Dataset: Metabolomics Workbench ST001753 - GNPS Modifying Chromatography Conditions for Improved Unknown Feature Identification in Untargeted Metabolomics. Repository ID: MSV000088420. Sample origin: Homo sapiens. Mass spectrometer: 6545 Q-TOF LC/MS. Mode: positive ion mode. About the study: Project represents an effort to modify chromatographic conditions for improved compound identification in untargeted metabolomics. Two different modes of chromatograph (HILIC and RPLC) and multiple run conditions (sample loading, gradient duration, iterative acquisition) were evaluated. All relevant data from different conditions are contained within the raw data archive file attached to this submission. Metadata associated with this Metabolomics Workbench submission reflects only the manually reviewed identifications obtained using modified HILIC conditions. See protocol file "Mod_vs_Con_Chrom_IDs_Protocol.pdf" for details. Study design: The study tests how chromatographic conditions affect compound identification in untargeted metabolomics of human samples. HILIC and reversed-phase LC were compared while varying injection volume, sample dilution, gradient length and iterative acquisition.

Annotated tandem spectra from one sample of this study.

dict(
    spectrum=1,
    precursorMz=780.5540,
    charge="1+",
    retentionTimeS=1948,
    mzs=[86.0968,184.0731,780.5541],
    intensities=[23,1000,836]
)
Ion C44H79NO8P+, likely [M+H]+ of C44H78NO8P; structure open. Class: Glycerophospholipids. (p = 1.00).
Assigned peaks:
  184.0731: C5H15NO4P+
  780.5541: precursor

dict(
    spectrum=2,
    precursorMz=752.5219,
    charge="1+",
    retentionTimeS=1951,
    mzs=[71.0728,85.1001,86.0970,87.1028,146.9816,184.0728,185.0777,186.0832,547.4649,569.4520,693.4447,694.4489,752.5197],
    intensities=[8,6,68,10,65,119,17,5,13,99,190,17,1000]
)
Ion C40H76NNaO8P+, likely [M+Na]+ of C40H76NO8P; structure open. Class: Glycerophospholipids. (p = 0.96).
Assigned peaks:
  86.0970: C5H12N+
  146.9816: C2H5NaO4P+
  693.4447: C37H67NaO8P+ (C3H9N lost)
  752.5197: precursor

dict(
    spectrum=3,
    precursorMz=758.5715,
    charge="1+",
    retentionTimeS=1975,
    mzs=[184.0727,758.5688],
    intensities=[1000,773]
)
Lipid PC 34:2 (C42H80NO8P, [M+H]+); chains and positions are not fixed. (p = 0.99).
Assigned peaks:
  184.0727: C5H15NO4P+
  758.5688: precursor

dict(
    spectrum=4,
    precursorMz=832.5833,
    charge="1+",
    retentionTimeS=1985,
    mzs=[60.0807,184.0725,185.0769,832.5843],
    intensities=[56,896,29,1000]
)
phosphatidylcholine; PC 40:7; C48H82NO8P; [M+H]+.
Assigned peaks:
  60.0807: C3H10N+
  184.0725: C5H15NO4P+
  832.5843: precursor

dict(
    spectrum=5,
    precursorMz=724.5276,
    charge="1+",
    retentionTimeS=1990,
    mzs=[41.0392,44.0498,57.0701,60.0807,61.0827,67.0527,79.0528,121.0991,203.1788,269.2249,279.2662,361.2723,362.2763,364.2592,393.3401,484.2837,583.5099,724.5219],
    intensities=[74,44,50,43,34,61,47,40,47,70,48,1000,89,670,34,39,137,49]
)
Ion C41H75NO7P+, likely [M+H]+ of C41H74NO7P; structure open. (p = 0.96).
Assigned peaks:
  41.0392: C3H5+
  44.0498: C2H6N+
  57.0701: C4H9+
  60.0807: C3H10N+
  203.1788: C15H23+
  269.2249: C20H29+
  279.2662: C19H35O+
  361.2723: C23H37O3+
  364.2592: C18H39NO4P+
  583.5099: C39H67O3+
  724.5219: precursor

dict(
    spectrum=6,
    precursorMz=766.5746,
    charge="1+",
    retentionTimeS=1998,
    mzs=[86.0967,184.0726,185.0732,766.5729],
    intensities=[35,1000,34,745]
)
Ion formula C44H81NO7P+; adduct and structure open. Class: Glycerophospholipids. (p = 1.00).
Assigned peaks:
  184.0726: C5H15NO4P+
  766.5729: precursor

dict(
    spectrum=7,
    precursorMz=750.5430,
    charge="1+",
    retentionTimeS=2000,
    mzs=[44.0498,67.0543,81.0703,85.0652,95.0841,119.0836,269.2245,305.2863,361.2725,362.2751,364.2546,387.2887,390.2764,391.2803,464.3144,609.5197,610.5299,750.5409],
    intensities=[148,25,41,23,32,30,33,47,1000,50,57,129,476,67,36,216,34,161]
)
Ion C43H77NO7P+, likely [M+H]+ of C43H76NO7P; structure open. Class: Glycerophospholipids. (p = 0.95).
Assigned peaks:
  44.0498: C2H6N+
  81.0703: C6H9+
  361.2725: C23H37O3+
  387.2887: C25H39O3+
  750.5409: precursor

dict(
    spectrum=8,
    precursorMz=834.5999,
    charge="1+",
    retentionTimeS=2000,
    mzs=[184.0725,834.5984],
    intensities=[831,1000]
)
Lipid PC 40:6 (C48H84NO8P, [M+H]+); chains and positions are not fixed. (p = 0.98).
Assigned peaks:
  184.0725: C5H15NO4P+
  834.5984: precursor

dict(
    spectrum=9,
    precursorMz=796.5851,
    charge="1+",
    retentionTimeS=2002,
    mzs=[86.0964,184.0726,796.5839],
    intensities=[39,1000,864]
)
Ion C45H83NO8P+, likely [M+H]+ of C45H82NO8P; structure open. Class: Glycerophospholipids. (p = 1.00).
Assigned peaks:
  184.0726: C5H15NO4P+
  796.5839: precursor

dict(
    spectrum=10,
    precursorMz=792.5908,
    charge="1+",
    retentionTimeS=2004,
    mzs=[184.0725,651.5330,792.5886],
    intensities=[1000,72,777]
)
Lipid: PC O-38:6 (C46H82NO7P, [M+H]+). Only the total of carbons and double bonds is known.
Assigned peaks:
  184.0725: C5H15NO4P+
  792.5886: precursor

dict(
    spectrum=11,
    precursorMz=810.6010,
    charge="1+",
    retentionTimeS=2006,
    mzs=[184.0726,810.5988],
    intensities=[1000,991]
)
Lipid PC 38:4 (C46H84NO8P, [M+H]+); chains and positions are not fixed. (p = 0.98).
Assigned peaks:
  184.0726: C5H15NO4P+
  810.5988: precursor

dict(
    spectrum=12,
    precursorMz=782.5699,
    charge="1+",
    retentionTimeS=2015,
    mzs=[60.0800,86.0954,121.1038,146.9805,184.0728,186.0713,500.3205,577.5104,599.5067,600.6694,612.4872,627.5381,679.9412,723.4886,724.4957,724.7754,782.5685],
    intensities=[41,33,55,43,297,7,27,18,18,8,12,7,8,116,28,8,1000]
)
Ion formula C42H82NNaO8P+; adduct and structure open. (p = 0.97).
Assigned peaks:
  60.0800: C3H10N+
  86.0954: C5H12N+
  146.9805: C2H5NaO4P+
  723.4886: C39H73NaO8P+ (C3H9N lost)
  782.5685: precursor

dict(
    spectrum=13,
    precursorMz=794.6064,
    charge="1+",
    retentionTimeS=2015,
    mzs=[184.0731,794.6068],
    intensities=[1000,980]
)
Ion C46H85NO7P+, likely [M+H]+ of C46H84NO7P; structure open. Class: Glycerophospholipids. (p = 0.96).
Assigned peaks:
  184.0731: C5H15NO4P+
  794.6068: precursor

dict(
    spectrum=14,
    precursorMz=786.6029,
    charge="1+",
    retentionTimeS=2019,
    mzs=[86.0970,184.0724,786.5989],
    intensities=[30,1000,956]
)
Ion formula C44H85NO8P+; adduct and structure open. Class: Glycerophospholipids. (p = 1.00).
Assigned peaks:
  184.0724: C5H15NO4P+
  786.5989: precursor

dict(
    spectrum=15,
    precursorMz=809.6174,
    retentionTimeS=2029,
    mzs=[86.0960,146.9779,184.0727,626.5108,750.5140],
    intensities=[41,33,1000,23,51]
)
No annotation.

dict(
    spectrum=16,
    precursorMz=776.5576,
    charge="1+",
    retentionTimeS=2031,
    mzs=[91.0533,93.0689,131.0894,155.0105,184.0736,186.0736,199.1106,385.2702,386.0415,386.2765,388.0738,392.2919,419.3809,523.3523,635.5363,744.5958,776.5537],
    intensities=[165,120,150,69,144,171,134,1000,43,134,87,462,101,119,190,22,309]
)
Ion formula C45H79NO7P+; adduct and structure open. (p = 1.00).
Assigned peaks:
  91.0533: C7H7+
  93.0689: C7H9+
  155.0105: C3H8O5P+
  184.0736: C5H15NO4P+
  199.1106: C14H15O+
  385.2702: C18H42O6P+
  523.3523: C30H52O5P+
  776.5537: precursor

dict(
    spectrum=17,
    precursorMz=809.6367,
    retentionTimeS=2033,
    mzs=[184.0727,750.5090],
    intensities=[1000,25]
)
Unassigned.

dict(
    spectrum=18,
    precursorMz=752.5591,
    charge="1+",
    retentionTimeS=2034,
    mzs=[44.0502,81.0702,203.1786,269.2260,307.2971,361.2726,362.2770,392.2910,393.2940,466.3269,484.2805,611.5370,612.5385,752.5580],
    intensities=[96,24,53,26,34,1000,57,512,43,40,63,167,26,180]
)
Lipid PE O-38:5 (C43H78NO7P, [M+H]+); chains and positions are not fixed. (p = 0.97).
Assigned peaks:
  44.0502: C2H6N+
  203.1786: C15H23+
  361.2726: C23H37O3+
  392.2910: C20H43NO4P+
  466.3269: C23H49NO6P+
  484.2805: C25H43NO6P+
  611.5370: C41H71O3+
  752.5580: precursor

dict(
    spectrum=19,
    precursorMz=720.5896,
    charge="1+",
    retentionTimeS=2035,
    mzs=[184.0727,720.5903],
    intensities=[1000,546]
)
ether phosphatidylcholine; PC O-32:0; C40H82NO7P; [M+H]+.
Assigned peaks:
  184.0727: C5H15NO4P+
  720.5903: precursor

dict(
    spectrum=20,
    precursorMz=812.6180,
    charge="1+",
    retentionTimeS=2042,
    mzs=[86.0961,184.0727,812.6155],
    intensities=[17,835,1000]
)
Ion C46H87NO8P+, likely [M+H]+ of C46H86NO8P; structure open. (p = 1.00).
Assigned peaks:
  184.0727: C5H15NO4P+
  812.6155: precursor

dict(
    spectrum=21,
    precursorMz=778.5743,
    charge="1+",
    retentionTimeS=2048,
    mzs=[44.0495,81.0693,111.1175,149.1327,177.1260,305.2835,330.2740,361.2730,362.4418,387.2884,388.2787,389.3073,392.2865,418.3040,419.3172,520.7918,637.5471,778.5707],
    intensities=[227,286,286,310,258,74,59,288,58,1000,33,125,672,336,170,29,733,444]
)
Ion formula C45H81NO7P+; adduct and structure open. Class: Glycerophospholipids. (p = 1.00).
Assigned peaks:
  44.0495: C2H6N+
  81.0693: C6H9+
  111.1175: C8H15+
  149.1327: C11H17+
  177.1260: C12H17O+
  305.2835: C21H37O+
  361.2730: C23H37O3+
  387.2884: C25H39O3+
  389.3073: C28H39N+•
  778.5707: precursor

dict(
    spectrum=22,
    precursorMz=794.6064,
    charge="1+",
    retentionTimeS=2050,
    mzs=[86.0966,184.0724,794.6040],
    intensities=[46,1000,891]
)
ether phosphatidylcholine; PC O-38:5; C46H84NO7P; [M+H]+. Only the total of carbons and double bonds is known.
Assigned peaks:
  86.0966: C5H12N+
  184.0724: C5H15NO4P+
  794.6040: precursor

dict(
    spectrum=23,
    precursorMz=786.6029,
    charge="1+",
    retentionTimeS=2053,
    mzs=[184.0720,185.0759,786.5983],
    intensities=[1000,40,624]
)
Ion formula C44H85NO8P+; adduct and structure open. Class: Glycerophospholipids. (p = 1.00).
Assigned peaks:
  184.0720: C5H15NO4P+
  786.5983: precursor

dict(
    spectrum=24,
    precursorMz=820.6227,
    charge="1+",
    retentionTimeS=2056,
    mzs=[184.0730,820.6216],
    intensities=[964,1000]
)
Lipid: PC O-40:6 (C48H86NO7P, [M+H]+).
Assigned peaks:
  184.0730: C5H15NO4P+
  820.6216: precursor

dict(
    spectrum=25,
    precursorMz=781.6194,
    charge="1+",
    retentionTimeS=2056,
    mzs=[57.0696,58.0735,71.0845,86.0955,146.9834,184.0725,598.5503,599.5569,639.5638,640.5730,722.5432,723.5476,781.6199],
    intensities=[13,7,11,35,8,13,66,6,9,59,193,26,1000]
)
Lipid SM 38:1;O2 (C43H87N2O6P, [M+Na]+); chains and positions are not fixed. (p = 0.95).
Assigned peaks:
  57.0696: C4H9+
  71.0845: C5H11+
  86.0955: C5H12N+
  146.9834: C4H4O4P+
  640.5730: C37H80NNaO3P+
  722.5432: C40H78NNaO6P+ (C3H9N lost)
  781.6199: precursor

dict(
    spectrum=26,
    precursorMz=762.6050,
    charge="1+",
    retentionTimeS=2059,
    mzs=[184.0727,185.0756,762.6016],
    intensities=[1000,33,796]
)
Ion C42H85NO8P+, likely [M+H]+ of C42H84NO8P; structure open. Class: Glycerophospholipids. (p = 1.00).
Assigned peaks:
  184.0727: C5H15NO4P+
  762.6016: precursor

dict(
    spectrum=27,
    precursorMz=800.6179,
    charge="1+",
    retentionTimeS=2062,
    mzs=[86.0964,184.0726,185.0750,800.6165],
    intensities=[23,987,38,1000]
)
Ion formula C45H87NO8P+; adduct and structure open. Class: Glycerophospholipids. (p = 1.00).
Assigned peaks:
  184.0726: C5H15NO4P+
  800.6165: precursor

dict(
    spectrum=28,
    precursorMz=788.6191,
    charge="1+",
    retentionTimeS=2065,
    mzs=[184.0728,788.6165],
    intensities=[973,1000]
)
Ion C44H87NO8P+, likely [M+H]+ of C44H86NO8P; structure open. (p = 0.99).
Assigned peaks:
  184.0728: C5H15NO4P+
  788.6165: precursor

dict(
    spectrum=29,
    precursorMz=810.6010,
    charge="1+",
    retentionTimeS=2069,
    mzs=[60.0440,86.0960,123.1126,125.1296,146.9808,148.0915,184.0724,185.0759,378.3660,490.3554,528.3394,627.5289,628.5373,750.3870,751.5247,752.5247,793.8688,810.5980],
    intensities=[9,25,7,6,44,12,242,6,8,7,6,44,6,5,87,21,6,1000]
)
Ion formula C44H86NNaO8P+; adduct and structure open. Class: Glycerophospholipids. (p = 0.95).
Assigned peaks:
  86.0960: C5H12N+
  146.9808: C2H5NaO4P+
  751.5247: C41H77NaO8P+ (C3H9N lost)
  810.5980: precursor
